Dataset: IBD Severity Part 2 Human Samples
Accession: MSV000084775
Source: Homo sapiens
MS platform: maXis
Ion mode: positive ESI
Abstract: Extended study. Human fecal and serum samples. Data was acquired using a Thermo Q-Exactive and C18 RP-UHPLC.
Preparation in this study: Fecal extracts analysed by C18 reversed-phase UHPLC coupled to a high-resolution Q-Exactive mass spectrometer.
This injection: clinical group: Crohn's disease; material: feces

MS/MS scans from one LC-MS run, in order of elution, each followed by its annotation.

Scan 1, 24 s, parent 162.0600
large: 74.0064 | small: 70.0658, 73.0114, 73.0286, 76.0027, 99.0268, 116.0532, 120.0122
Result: Ion C6H12NO2S+, likely [M+H]+ of C6H11NO2S; structure open. (p = 0.97).
Candidates for C6H11NO2S [M+H]+, with the chance of each: S-allyl-L-cysteine, C=CCSCC(N)C(=O)O: 37%; not listed: 63%
Assigned peaks: 70.0658 C4H8N+; 73.0114 C3H5S+; 73.0286 C3H5O2+; 74.0064 C2H4NS+; 99.0268 C5H7S+; 116.0532 C5H10NS+; 120.0122 C3H6NO2S+

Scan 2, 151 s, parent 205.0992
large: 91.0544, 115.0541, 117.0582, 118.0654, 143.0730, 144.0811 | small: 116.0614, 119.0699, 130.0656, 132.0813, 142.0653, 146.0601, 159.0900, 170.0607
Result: Ion C11H13N2O2+, likely [M+H]+ of C11H12N2O2; structure open. (p = 0.86).
Candidates for C11H12N2O2 [M+H]+, with the chance of each: Tryptophan, NC(Cc1c[nH]c2ccccc12)C(=O)O: 16%; not listed: 84%
Assigned peaks: 91.0544 C7H7+; 115.0541 C9H7+; 118.0654 C8H8N+; 130.0656 C9H8N+; 132.0813 C9H10N+; 142.0653 C10H8N+; 144.0811 C10H10N+; 146.0601 C9H8NO+; 170.0607 C11H8NO+

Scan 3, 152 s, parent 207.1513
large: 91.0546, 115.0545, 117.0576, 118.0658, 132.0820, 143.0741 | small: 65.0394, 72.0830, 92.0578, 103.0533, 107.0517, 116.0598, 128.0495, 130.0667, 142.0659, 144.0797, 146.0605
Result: Ion formula C12H19N2O+; adduct and structure open. (p = 0.99).
Assigned peaks: 65.0394 C5H5+; 91.0546 C7H7+; 103.0533 C8H7+; 115.0545 C9H7+; 118.0658 C8H8N+; 130.0667 C9H8N+; 132.0820 C9H10N+

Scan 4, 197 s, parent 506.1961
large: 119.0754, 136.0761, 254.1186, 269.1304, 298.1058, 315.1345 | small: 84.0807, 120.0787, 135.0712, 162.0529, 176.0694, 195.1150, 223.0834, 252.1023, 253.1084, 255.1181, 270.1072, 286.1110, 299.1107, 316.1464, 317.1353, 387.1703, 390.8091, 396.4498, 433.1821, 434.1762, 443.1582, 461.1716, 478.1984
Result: Ion C27H28N3O7+, likely [M+H]+ of C27H27N3O7; structure open. Class: Carboxylic acids and derivatives. (p = 0.95).
Candidates for C27H27N3O7 [M+H]+, with the chance of each: NC1Cc2ccc(O)c(c2)Oc2ccc(cc2)CC(C(=O)O)NC(=O)C(Cc2ccc(O)cc2)NC1=O (in silico): 14%; NC1Cc2ccc(cc2)Oc2cc(ccc2O)CC(C(=O)O)N=C(O)C(Cc2ccc(O)cc2)N=C1O (in silico): 3%; not listed: 83%
Assigned peaks: 84.0807 C5H10N+; 136.0761 C8H10NO+; 195.1150 C10H15N2O2+; 223.0834 C8H15O7+; 252.1023 C16H14NO2+; 253.1084 C13H17O5+; 254.1186 C16H16NO2+; 269.1304 C16H17N2O2+; 270.1072 C11H16N3O5+; 315.1345 C17H19N2O4+; 316.1464 C20H18N3O+; 387.1703 C24H23N2O3+; 434.1762 C24H24N3O5+; 443.1582 C26H23N2O5+; 461.1716 C26H25N2O6+; 478.1984 C26H28N3O6+

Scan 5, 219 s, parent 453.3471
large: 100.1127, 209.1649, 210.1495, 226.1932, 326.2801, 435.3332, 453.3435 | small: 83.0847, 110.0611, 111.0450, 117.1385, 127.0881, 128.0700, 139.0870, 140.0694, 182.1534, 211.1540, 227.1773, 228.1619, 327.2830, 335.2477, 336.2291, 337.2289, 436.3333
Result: Ion formula C24H45N4O4+; adduct and structure open. (p = 1.00).
Assigned peaks: 83.0847 C6H11+; 100.1127 C6H14N+; 110.0611 C6H8NO+; 111.0450 C6H7O2+; 117.1385 C6H17N2+; 127.0881 C6H11N2O+; 128.0700 C6H10NO2+; 139.0870 C7H11N2O+; 209.1649 C12H21N2O+; 210.1495 C12H20NO2+; 226.1932 C12H24N3O+; 227.1773 C12H23N2O2+; 228.1619 C12H22NO3+; 326.2801 C18H36N3O2+; 336.2291 C18H30N3O3+; 435.3332 C24H43N4O3+; 453.3435 precursor

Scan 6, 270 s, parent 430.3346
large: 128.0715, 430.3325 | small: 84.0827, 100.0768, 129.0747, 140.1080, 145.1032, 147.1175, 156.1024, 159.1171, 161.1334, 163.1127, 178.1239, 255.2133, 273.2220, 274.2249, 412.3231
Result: Ion formula C27H44NO3+; adduct and structure open. (p = 1.00).
Assigned peaks: 100.0768 C5H10NO+; 128.0715 C6H10NO2+; 140.1080 C8H14NO+; 147.1175 C11H15+; 156.1024 C8H14NO2+; 159.1171 C12H15+; 161.1334 C12H17+; 163.1127 C11H15O+; 178.1239 C11H16NO+; 255.2133 C19H27+; 273.2220 C19H29O+; 412.3231 C27H42NO2+; 430.3325 precursor

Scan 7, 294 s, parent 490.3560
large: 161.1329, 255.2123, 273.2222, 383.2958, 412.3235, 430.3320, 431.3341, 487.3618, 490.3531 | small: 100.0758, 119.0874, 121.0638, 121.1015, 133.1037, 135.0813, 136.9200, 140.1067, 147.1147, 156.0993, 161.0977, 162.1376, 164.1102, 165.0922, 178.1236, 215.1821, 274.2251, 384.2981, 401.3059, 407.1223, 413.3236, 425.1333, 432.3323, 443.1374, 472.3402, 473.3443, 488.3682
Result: Ion C29H48NO5+, likely [M+H]+ of C29H47NO5; structure open. (p = 0.92).
Candidates for C29H47NO5 [M+H]+, with the chance of each: CC(=O)OC1CC(CO)CNC12OC1CC3C4CCC5CC(O)CCC5(C)C4CCC3(C)C1C2C (in silico): 15%; CC(=O)OC1CCC2(C)C(CCC3C2CCC2(C)C3CC3OC4(NCC(CO)CC4O)C(C)C32)C1 (in silico): 3%; not listed: 82%
Assigned peaks: 100.0758 C5H10NO+; 121.1015 C9H13+; 135.0813 C9H11O+; 140.1067 C8H14NO+; 161.0977 C11H13O+; 161.1329 C12H17+; 165.0922 C10H13O2+; 178.1236 C11H16NO+; 255.2123 C19H27+; 273.2222 C19H29O+; 383.2958 C26H39O2+; 401.3059 C26H41O3+; 412.3235 C27H42NO2+; 430.3320 C27H44NO3+; 472.3402 C29H46NO4+; 490.3531 precursor

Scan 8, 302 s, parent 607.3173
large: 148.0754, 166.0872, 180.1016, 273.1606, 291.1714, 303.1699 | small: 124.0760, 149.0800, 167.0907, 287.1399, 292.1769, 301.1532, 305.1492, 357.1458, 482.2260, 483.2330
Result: Ion C33H43N4O7+, likely [M+H]+ of C33H42N4O7; structure open. Class: Tetrapyrroles and derivatives. (p = 0.94).
Assigned peaks: 124.0760 C7H10NO+; 148.0754 C9H10NO+; 166.0872 C9H12NO2+; 180.1016 C10H14NO2+; 273.1606 C16H21N2O2+; 287.1399 C16H19N2O3+; 291.1714 C16H23N2O3+; 357.1458 C19H21N2O5+; 483.2330 C30H31N2O4+

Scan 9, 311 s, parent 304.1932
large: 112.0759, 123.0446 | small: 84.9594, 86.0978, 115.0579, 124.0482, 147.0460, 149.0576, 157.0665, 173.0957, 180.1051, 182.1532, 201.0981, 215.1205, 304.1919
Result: Ion formula C18H26NO3+; adduct and structure open. (p = 0.95).
Assigned peaks: 86.0978 C5H12N+; 112.0759 C6H10NO+; 123.0446 C7H7O2+; 157.0665 C11H9O+; 173.0957 C12H13O+; 182.1532 C11H20NO+; 304.1919 precursor

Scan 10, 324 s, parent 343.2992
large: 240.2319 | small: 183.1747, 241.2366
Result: Ion formula C19H39N2O3+; adduct and structure open. (p = 1.00).
Assigned peaks: 183.1747 C12H23O+; 240.2319 C15H30NO+

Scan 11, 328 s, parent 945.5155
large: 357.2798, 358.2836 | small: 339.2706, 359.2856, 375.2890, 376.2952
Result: Ion formula C48H81O14S2+; adduct and structure open. (p = 0.99).
Candidates for C24H40O7S [2M+H]+, with the chance of each: Ursodeoxycholic acid 3-sulfate, CC(CCC(=O)O)C1CCC2C3C(O)CC4CC(OS(=O)(=O)O)CCC4(C)C3CCC12C: 13%; CC(CCC(=O)O)C1CCC2C3CCC4CC(OS(=O)(=O)O)CCC4(C)C3CC(O)C12C: 12%; deoxycholic acid 12-sulfate, CC(CCC(=O)O)C1CCC2C3CCC4CC(O)CCC4(C)C3CC(OS(=O)(=O)O)C12C: 6%; Chenodeoxycholic acid sulfate, CC(CCC(=O)O)C1CCC2C3C(OS(=O)(=O)O)CC4CC(O)CCC4(C)C3CCC12C: 4%; not listed: 65%
Assigned peaks: 357.2798 C24H37O2+; 375.2890 C24H39O3+

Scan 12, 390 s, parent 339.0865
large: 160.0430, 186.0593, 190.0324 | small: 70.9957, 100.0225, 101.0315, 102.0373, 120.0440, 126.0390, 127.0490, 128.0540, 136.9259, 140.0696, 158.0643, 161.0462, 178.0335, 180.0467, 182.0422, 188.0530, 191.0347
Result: C15H18N2O3S2, [M+H]+: Pyochelin Methyl Ester or an isomer (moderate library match). COC(=O)C1CSC(C2CSC(c3ccccc3O)=N2)N1C.
Assigned peaks: 70.9957 C3H3S+; 100.0225 C4H6NS+; 120.0440 C7H6NO+; 126.0390 C6H8NS+; 158.0643 C7H12NOS+; 160.0430 C6H10NO2S+; 186.0593 C8H12NO2S+; 190.0324 C10H8NOS+

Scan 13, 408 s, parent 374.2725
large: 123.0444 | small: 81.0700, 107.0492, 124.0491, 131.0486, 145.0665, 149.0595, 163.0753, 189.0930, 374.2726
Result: Ion formula C23H36NO3+; adduct and structure open. (p = 1.00).
Assigned peaks: 81.0700 C6H9+; 107.0492 C7H7O+; 123.0444 C7H7O2+; 131.0486 C9H7O+; 145.0665 C10H9O+; 149.0595 C9H9O2+; 163.0753 C10H11O2+; 189.0930 C12H13O2+; 374.2726 precursor

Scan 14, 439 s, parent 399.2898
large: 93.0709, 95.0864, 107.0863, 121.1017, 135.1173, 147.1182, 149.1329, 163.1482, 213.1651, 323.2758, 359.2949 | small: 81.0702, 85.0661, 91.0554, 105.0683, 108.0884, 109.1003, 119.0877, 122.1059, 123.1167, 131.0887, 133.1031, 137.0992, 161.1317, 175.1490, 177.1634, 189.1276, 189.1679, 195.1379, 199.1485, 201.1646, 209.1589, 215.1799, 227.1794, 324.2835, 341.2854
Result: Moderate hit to Lithocholic acid, CC(CCC(=O)O)C1CCC2C3CCC4CC(O)CCC4(C)C3CCC12C; C24H40O3 as [M+Na]+. The formula is firmer than the structure.
Assigned peaks: 95.0864 C7H11+; 107.0863 C8H11+; 121.1017 C9H13+; 123.1167 C9H15+; 135.1173 C10H15+; 147.1182 C11H15+; 149.1329 C11H17+; 163.1482 C12H19+; 175.1490 C13H19+; 195.1379 C12H19O2+; 199.1485 C15H19+; 201.1646 C15H21+; 213.1651 C16H21+; 215.1799 C16H23+; 323.2758 C24H35+

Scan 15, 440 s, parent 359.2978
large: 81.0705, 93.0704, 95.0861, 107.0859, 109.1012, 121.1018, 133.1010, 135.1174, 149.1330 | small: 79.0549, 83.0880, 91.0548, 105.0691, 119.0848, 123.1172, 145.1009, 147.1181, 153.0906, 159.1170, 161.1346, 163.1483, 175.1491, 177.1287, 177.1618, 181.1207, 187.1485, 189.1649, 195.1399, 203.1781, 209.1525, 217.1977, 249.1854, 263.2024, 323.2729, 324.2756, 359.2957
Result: Ion formula C24H39O2+; adduct and structure open. (p = 1.00).
Assigned peaks: 79.0549 C6H7+; 81.0705 C6H9+; 91.0548 C7H7+; 93.0704 C7H9+; 95.0861 C7H11+; 105.0691 C8H9+; 107.0859 C8H11+; 109.1012 C8H13+; 119.0848 C9H11+; 121.1018 C9H13+; 123.1172 C9H15+; 133.1010 C10H13+; 135.1174 C10H15+; 145.1009 C11H13+; 147.1181 C11H15+; 149.1330 C11H17+; 153.0906 C9H13O2+; 159.1170 C12H15+; 163.1483 C12H19+; 175.1491 C13H19+; 177.1287 C12H17O+; 187.1485 C14H19+; 189.1649 C14H21+; 195.1399 C12H19O2+; 217.1977 C16H25+; 249.1854 C16H25O2+; 263.2024 C17H27O2+; 323.2729 C24H35+; 359.2957 precursor
